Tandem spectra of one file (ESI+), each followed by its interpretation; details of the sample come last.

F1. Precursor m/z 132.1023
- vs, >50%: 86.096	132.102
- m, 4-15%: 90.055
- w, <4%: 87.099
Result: C6H14NO2+; most likely C6H13NO2 as [M+H]+. No structure assigned. Class: Carboxylic acids and derivatives. Eluted at 0.3 min.
Peak assignments: m/z 86.096 C5H12N+ (CH2O2 lost); m/z 90.055 C3H8NO2+ (C3H6 lost); m/z 132.102 C6H14NO2+ (precursor)
Possible structures for C6H13NO2 [M+H]+ (probability): 2-(propylamino)propanoic acid, CCCNC(C)C(=O)O: 0.05; Leucine, CC(C)CC(N)C(=O)O: 0.05; other: 0.90

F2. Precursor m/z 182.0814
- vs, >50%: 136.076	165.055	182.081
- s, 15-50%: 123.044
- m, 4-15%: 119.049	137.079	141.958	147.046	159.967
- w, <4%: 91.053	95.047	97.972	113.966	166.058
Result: [M+H]+ of Tyrosine (C9H11NO3); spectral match. NC(Cc1ccc(O)cc1)C(=O)O. (Organic acids and derivatives / Carboxylic acids and derivatives). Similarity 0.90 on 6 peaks. Eluted at 0.4 min.
Peak assignments: m/z 91.053 C7H7+ (C2H5NO3 lost); m/z 119.049 C8H7O+ (CH5NO2 lost); m/z 123.044 C7H7O2+ (C2H5NO lost); m/z 136.076 C8H10NO+ (CH2O2 lost); m/z 165.055 C9H9O3+ (NH3 lost); m/z 182.081 C9H12NO3+ (precursor)

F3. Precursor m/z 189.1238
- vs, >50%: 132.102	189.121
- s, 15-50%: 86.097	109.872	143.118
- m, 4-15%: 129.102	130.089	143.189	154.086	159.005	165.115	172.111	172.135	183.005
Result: C8H17N2O3+; most likely C8H16N2O3 as [M+H]+. No structure assigned. Class: Carboxylic acids and derivatives. Eluted at 1.5 min.
Peak assignments: m/z 86.097 C5H12N+; m/z 129.102 C6H13N2O+ (C2H4O2 lost); m/z 132.102 C6H14NO2+ (C2H3NO lost); m/z 143.118 C7H15N2O+ (CH2O2 lost); m/z 154.086 C8H12NO2+ (H2O + NH3 lost); m/z 189.121 C8H17N2O3+ (precursor)
Possible structures for C8H16N2O3 [M+H]+ (probability): Gly-Leu, CC(C)CC(NC(=O)CN)C(=O)O: 0.30; other: 0.70

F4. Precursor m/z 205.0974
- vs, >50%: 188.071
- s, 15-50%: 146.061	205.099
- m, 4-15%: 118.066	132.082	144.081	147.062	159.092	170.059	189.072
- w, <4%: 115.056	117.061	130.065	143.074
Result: [M+H]+ of Tryptophan (C11H12N2O2); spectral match. NC(Cc1c[nH]c2ccccc12)C(=O)O The spectrum does not separate it from O=C(O)CNCc1c[nH]c2ccccc12. (Organoheterocyclic compounds / Indoles and derivatives). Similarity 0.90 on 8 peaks. Eluted at 1.7 min.
Peak assignments: m/z 118.066 C8H8N+ (C3H5NO2 lost); m/z 130.065 C9H8N+ (C2H5NO2 lost); m/z 132.082 C9H10N+ (C2H3NO2 lost); m/z 144.081 C10H10N+ (CH3NO2 lost); m/z 146.061 C9H8NO+ (C2H5NO lost); m/z 159.092 C10H11N2+ (CH2O2 lost); m/z 170.059 C11H8NO+ (H2O + NH3 lost); m/z 188.071 C11H10NO2+ (NH3 lost); m/z 205.099 C11H13N2O2+ (precursor)

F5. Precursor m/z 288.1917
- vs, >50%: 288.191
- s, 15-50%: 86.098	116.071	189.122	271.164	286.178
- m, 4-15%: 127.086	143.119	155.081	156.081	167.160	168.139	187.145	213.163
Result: Best ion formula, uncertain: C13H26N3O4+. Eluted at 1.8 min.
Peak assignments: m/z 86.098 C5H12N+; m/z 116.071 C5H10NO2+; m/z 127.086 C6H11N2O+; m/z 143.119 C7H15N2O+; m/z 155.081 C7H11N2O2+; m/z 156.081 C11H10N+; m/z 168.139 C10H18NO+; m/z 187.145 C9H19N2O2+; m/z 189.122 C8H17N2O3+ (C5H9NO lost); m/z 271.164 C13H23N2O4+ (NH3 lost); m/z 288.191 C13H26N3O4+ (precursor)

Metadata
Species: Mus musculus
MS platform: maXis
Preparation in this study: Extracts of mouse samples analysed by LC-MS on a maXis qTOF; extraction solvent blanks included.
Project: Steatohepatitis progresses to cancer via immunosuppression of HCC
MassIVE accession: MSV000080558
